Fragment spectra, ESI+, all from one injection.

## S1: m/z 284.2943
95.0830: 1.00 "C7H11+"
97.0609: 0.08
97.0994: 0.12 "C7H13+"
100.1094: 0.14 "C6H14N+"
109.1026: 0.12
111.0787: 0.13 "C7H11O+"
114.0903: 0.13 "C6H12NO+"
123.0820: 0.09
123.1148: 0.10 "C9H15+"
130.0636: 0.14
134.9803: 0.09
141.9676: 0.08
161.0701: 0.10
203.1059: 0.08
213.8913: 0.08
225.2362: 0.08
231.8995: 0.08
240.2673: 0.38 "C16H34N+ (loss of C2H4O)"
242.2444: 0.09 "C15H32NO+ (loss of C3H6)"
266.2815: 0.47 "C18H36N+ (loss of H2O)"
267.2855: 0.19
279.7758: 0.08
Result: Ion formula C18H38NO+; adduct and structure open. RT = 624 s

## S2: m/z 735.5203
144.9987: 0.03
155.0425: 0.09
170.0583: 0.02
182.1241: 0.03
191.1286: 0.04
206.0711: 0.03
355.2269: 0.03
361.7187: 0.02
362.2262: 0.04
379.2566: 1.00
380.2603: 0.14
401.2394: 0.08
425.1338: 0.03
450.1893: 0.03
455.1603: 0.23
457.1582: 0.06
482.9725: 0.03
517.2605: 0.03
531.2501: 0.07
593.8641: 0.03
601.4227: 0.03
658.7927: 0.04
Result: Ion C38H72N4NaO8+, likely [2M+Na]+ of C19H36N2O4; structure open. Class: Carboxylic acids and derivatives. This ion alone may not settle the call. RT = 621 s

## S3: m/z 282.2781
95.0834: 0.03
97.0994: 0.13 "C7H13+"
111.1151: 0.05 "C8H15+"
184.2056: 0.03
226.2529: 0.02
240.2679: 1.00 "C16H34N+ (loss of C2H2O)"
241.2716: 0.15
242.2461: 0.05 "C15H32NO+ (loss of C3H4)"
282.2775: 0.18 "C18H36NO+ precursor"
Result: Ion formula C18H36NO+; adduct and structure open. RT = 684 s

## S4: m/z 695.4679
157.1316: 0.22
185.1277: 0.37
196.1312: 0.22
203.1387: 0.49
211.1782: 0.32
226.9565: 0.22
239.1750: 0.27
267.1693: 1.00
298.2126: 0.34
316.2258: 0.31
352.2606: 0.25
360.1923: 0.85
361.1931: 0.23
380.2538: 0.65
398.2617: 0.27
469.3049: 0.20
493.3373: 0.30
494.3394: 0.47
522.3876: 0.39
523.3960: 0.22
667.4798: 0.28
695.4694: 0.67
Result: No annotation. RT = 662 s

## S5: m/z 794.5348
199.1806: 0.39 "C11H23N2O+"
203.1385: 0.38 "C9H19N2O3+"
227.1741: 0.37 "C12H23N2O2+"
253.1521: 0.29 "C13H21N2O3+"
284.1956: 0.44
295.2735: 0.24 "C18H35N2O+"
316.2299: 0.25 "C14H30N5O3+"
338.2436: 0.27
366.2372: 0.83
397.2827: 0.36
473.2784: 0.79
474.2763: 0.38
479.3203: 0.42
482.3662: 0.22
497.3299: 0.47
510.3620: 0.65
592.4062: 0.22
599.4146: 0.24
600.4106: 0.22
681.4536: 0.21
693.4711: 0.21
794.5345: 1.00 "C40H72N7O9+ precursor"
Result: Ion C40H72N7O9+, likely [M+H]+ of C40H71N7O9; structure open. RT = 639 s.
Candidates for C40H71N7O9 [M+H]+, with the chance of each: Taxlllaid C, CC(C)CCC(=O)NC1C(=O)NC(C)C(=O)NC(CC(C)C)C(=O)NC(CC(C)C)C(=O)NC(CC(C)C)C(=O)NC(CC(C)C)C(=O)NC(C)C(=O)OC1C: 0.20 | not listed: 0.80

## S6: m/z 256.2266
97.0995: 1.00 "C7H13+"
98.0575: 0.14 "C5H8NO+"
98.0963: 0.19 "C6H12N+"
107.0811: 0.13
109.1008: 0.15 "C8H13+"
111.1132: 0.20
112.9883: 0.14
121.0746: 0.12
124.1102: 0.24 "C8H14N+"
125.1296: 0.14 "C9H17+"
126.0899: 0.40 "C7H12NO+"
126.1258: 0.32 "C8H16N+"
154.1239: 0.17
168.1392: 0.13
182.1551: 0.13
183.0934: 0.31
212.2395: 0.14
214.1671: 0.12
215.2028: 0.15
236.2345: 0.25
238.2175: 0.29
240.2683: 0.26
Result: Ion formula C15H30NO2+; adduct and structure open. RT = 680 s.
Candidates for C15H29NO2 [M+H]+, with the chance of each: 2,2-dimethyl-4-[[(4-methylcyclohexyl)amino]methyl]oxan-4-ol, CC1CCC(NCC2(O)CCOC(C)(C)C2)CC1: 0.14 | not listed: 0.86

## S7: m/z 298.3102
95.0831: 0.48 "C7H11+"
97.0991: 0.08 "C7H13+"
98.0950: 0.04
109.0989: 0.31 "C8H13+"
110.1043: 0.07
123.1144: 0.12 "C9H15+"
125.1301: 0.05 "C9H17+"
128.9613: 0.04
134.9884: 0.04
137.1311: 0.07 "C10H17+"
141.0740: 0.04
169.0159: 0.05
184.8880: 0.05
186.2186: 0.07 "C12H28N+"
196.2070: 0.04
238.2520: 0.47 "C16H32N+ (loss of C3H8O)"
239.2590: 0.05
239.2939: 0.04
280.2623: 0.07
280.2997: 1.00 "C19H38N+ (loss of H2O)"
281.3049: 0.16
282.3042: 0.05
Result: Ion C19H40NO+, likely [M+H]+ of C19H39NO; structure open. RT = 649 s.
Candidates for C19H39NO [M+H]+, with the chance of each: 1-aminononadec-3-en-2-ol, CCCCCCCCCCCCCCCC=CC(O)CN: 0.07 | not listed: 0.93

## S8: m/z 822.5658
199.1785: 0.31 "C11H23N2O+"
203.1371: 0.69 "C9H19N2O3+"
210.1486: 0.31 "C12H20NO2+"
227.1757: 0.99
281.1858: 0.86
282.1904: 0.23
298.2126: 0.50
316.2221: 0.42
340.2591: 0.33
394.2693: 0.67
395.2724: 0.24
411.2967: 0.53
412.2809: 0.35
429.3065: 0.44
507.3518: 0.54
524.3753: 0.22
525.3701: 0.33
542.3937: 0.34
613.4310: 0.34
620.4370: 0.22
709.4819: 0.26
822.5676: 1.00 "C42H76N7O9+ precursor"
Result: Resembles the [M+H]+ spectrum of taxlllaid A (CC(C)CCCC(=O)NC1C(=O)NC(C)C(=O)NC(CC(C)C)C(=O)NC(CC(C)C)C(=O)NC(CC(C)C)C(=O)NC(CC(C)C)C(O)=NC(C)C(=O)OC1C, m/z 808.5543); the precursor differs by +CH2. Ion C42H76N7O9+, neutral C42H75N7O9. Reads as one more CH2 (methylated form or homolog). The link is tentative. RT = 661 s

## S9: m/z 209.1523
95.0834: 1.00 "C7H11+"
96.0877: 0.12
97.0624: 0.17 "C6H9O+"
98.0584: 0.16
98.0941: 0.11
100.0727: 0.14
105.0678: 0.42 "C8H9+"
107.0837: 0.33 "C8H11+"
109.0612: 0.09
109.0986: 0.26 "C8H13+"
117.0689: 0.11
119.0594: 0.13
119.0838: 0.31 "C9H11+ (loss of C4H10O2)"
121.0619: 0.11 "C8H9O+ (loss of C5H12O)"
121.0998: 0.20 "C9H13+ (loss of C4H8O2)"
122.1032: 0.11
131.0834: 0.85 "C10H11+ (loss of C3H10O2)"
132.0875: 0.11
145.0988: 0.34 "C11H13+ (loss of C2H8O2)"
149.1283: 0.12
173.1308: 0.23 "C13H17+ (loss of 2 H2O)"
191.1440: 0.09
Result: Ion formula probably C13H21O2+. RT = 775 s

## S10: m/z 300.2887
97.0993: 0.07 "C7H13+"
111.1150: 0.02
240.2680: 1.00 "C16H34N+ (loss of C2H4O2)"
241.2714: 0.17
282.2785: 0.16 "C18H36NO+ (loss of H2O)"
283.2820: 0.03
Result: Ion C18H38NO2+, likely [M+H]+ of C18H37NO2; structure open. RT = 686 s.
Candidates for C18H37NO2 [M+H]+, with the chance of each: N-[(2S,3R)-3-hydroxyhexadecan-2-yl]acetamide, CCCCCCCCCCCCCC(O)C(C)NC(C)=O: 0.22 | N-(16-hydroxyhexadecyl)acetamide, CC(=O)NCCCCCCCCCCCCCCCCO: 0.18 | N-(2-hydroxyhexadecan-6-yl)acetamide, CCCCCCCCCCC(CCCC(C)O)NC(C)=O: 0.03 | not listed: 0.57

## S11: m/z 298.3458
97.0992: 0.02 "C7H13+"
240.2680: 0.38 "C16H34N+ (loss of C4H10)"
241.2714: 0.06
282.2784: 0.07
283.2828: 0.01
298.3461: 1.00 "C20H44N+ precursor"
Result: Ion formula C20H44N+; adduct and structure open. Class: Organonitrogen compounds. RT = 695 s.
Candidates, with the chance of each: Dymanthine, CCCCCCCCCCCCCCCCCCN(C)C as [M+H]+: 0.14 | tributyl(octyl)azanium, CCCCCCCC[N+](CCCC)(CCCC)CCCC as [M]+: 0.03 | not listed: 0.83

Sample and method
Sample origin: Xenorhabdus
MS platform: impact
Preparation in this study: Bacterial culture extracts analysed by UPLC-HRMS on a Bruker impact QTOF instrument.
Study: Xenorhabdus Photorhabdus GoetheUni
